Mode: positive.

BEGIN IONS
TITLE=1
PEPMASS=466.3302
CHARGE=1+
98.9844 2
155.0103 6 C3H8O5P+
294.3158 100 C20H40N+ loss of C3H9O6P
295.3188 23
296.3224 2
312.3269 21 C20H42NO+ loss of C3H7O5P
313.3289 4
392.2932 7 C20H43NO4P+ loss of C3H6O2
448.3193 6 C23H47NO5P+ loss of H2O
466.3304 11 C23H49NO6P+ (precursor)
END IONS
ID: C23H49NO6P+; most likely C23H48NO6P as [M+H]+. No structure assigned. Likely class: Glycerophospholipids. Retention 469 s.
Candidates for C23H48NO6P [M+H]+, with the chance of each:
- CCCCCCCCC=CCCCCCCCCNCCOP(=O)(O)OCC(O)CO (in silico) 0.09
- none of these 0.91

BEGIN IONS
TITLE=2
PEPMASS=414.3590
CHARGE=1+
85.0296 62
86.0309 2
95.0859 1
109.1006 2
121.0652 4 C8H9O+
129.0781 2
144.0798 5
144.1024 18 C7H14NO2+
184.0742 7
271.2646 1
296.2427 2
355.2857 21 C21H39O4+ loss of C3H9N
356.2928 3
395.3228 1
396.3186 2
397.3236 1
414.3588 100 C24H48NO4+ (precursor)
END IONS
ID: [M+H]+ of CAR 17:0, C24H47NO4 (rule-based lipid annotation). Retention 461 s.

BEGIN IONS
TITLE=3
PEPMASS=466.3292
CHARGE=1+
98.9859 3
155.0113 5 C3H8O5P+
184.0742 3
294.3155 100 C20H40N+ loss of C3H9O6P
295.3181 21
312.3271 22 C20H42NO+ loss of C3H7O5P
313.3296 5
392.2922 9 C20H43NO4P+ loss of C3H6O2
393.2993 2
448.3178 6 C23H47NO5P+ loss of H2O
466.3268 9 C23H49NO6P+ (precursor)
END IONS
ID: C23H49NO6P+; most likely C23H48NO6P as [M+H]+. No structure assigned. Likely class: Glycerophospholipids. Retention 469 s.
Candidates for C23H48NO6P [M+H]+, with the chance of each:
- CCCCCCCCC=CCCCCCCCCNCCOP(=O)(O)OCC(O)CO (in silico) 0.09
- none of these 0.91

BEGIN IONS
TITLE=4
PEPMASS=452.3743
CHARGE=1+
60.0844 2
81.0718 1
85.0298 34
86.0316 2
95.0855 2 C7H11+
97.1007 2 C7H13+
109.1023 2 C8H13+
121.1030 2
123.1208 1
135.1158 2
144.1020 10 C7H14NO2+
147.1230 1
184.0738 5
291.2710 3
311.2212 2 C18H31O4+ loss of C9H19N
335.3055 2
393.2998 1 C24H41O4+ loss of C3H9N
452.3742 100 C27H50NO4+ (precursor)
END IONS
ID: acylcarnitine; CAR 20:2; C27H49NO4; [M+H]+. Retention 466 s.

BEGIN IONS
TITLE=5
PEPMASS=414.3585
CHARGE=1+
85.0301 59
86.0354 3
97.1010 3 C7H13+
121.0633 4
144.0814 10 C10H10N+
144.1021 11 C7H14NO2+
145.1080 3
160.0762 5
184.0742 8
271.2661 4
293.2968 3
296.2420 8
355.2827 27
356.2854 3
396.3271 3
414.3589 100 C24H48NO4+ (precursor)
END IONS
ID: Lipid: CAR 17:0 (C24H47NO4, [M+H]+). Branching and the place of the chain on the backbone are not determined. Retention 463 s.

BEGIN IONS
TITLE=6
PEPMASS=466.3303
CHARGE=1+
155.0111 2
184.0717 3
294.3160 100 C20H40N+ loss of C3H9O6P
295.3186 24
310.3090 2
312.3268 20 C20H42NO+ loss of C3H7O5P
313.3282 6
392.2923 4 C20H43NO4P+ loss of C3H6O2
448.3190 4
466.3313 7 C23H49NO6P+ (precursor)
END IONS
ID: C23H49NO6P+; most likely C23H48NO6P as [M+H]+. No structure assigned. Likely class: Glycerophospholipids. Retention 463 s.
Candidates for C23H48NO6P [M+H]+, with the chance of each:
- CCCCCCCCC=CCCCCCCCCNCCOP(=O)(O)OCC(O)CO (in silico) 0.09
- none of these 0.91

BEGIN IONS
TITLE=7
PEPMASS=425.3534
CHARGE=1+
85.0299 4
117.0706 3
121.0639 3
130.0659 2
132.0812 5 C9H10N+
143.0739 4
144.0809 100 C10H10N+
145.0831 12
184.0760 4
294.2789 8 C19H36NO+ loss of C9H9N
307.3116 6 C20H39N2+ loss of C8H6O
378.3161 6 C27H40N+ loss of CH5NO
379.3207 2
390.3127 2
408.3275 2
END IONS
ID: The ion is C28H45N2O+. Likely class: Indoles and derivatives. Retention 470 s.

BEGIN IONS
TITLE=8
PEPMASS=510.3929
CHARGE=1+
86.0979 13
98.9866 2
104.1080 85 C5H14NO+
105.1113 5
125.0001 31 C2H6O4P+
166.0609 3
184.0738 100
185.0770 6
240.0987 4
508.3779 11
510.3936 67 C26H57NO6P+ (precursor)
END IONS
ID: LPC O-18:0, C26H56NO6P, [M+H]+ (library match). The spectrum gives chain length, not branching or attachment site. (ether lysophosphatidylcholine). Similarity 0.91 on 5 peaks. Retention 473 s.

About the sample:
Source given for the study: food metagenome
MS platform: maXis
Study design: Food and beverage samples (tea, coffee, tomato, meat, milk and yogurt) were profiled by untargeted LC-MS/MS as part of a FoodOmics class project. The design is mainly a survey of food types, with some time-course tomato samples.
Sample: material: beef; extract: ethanol; method: C18 reversed-phase UHPLC, maXis Impact, positive mode
Study: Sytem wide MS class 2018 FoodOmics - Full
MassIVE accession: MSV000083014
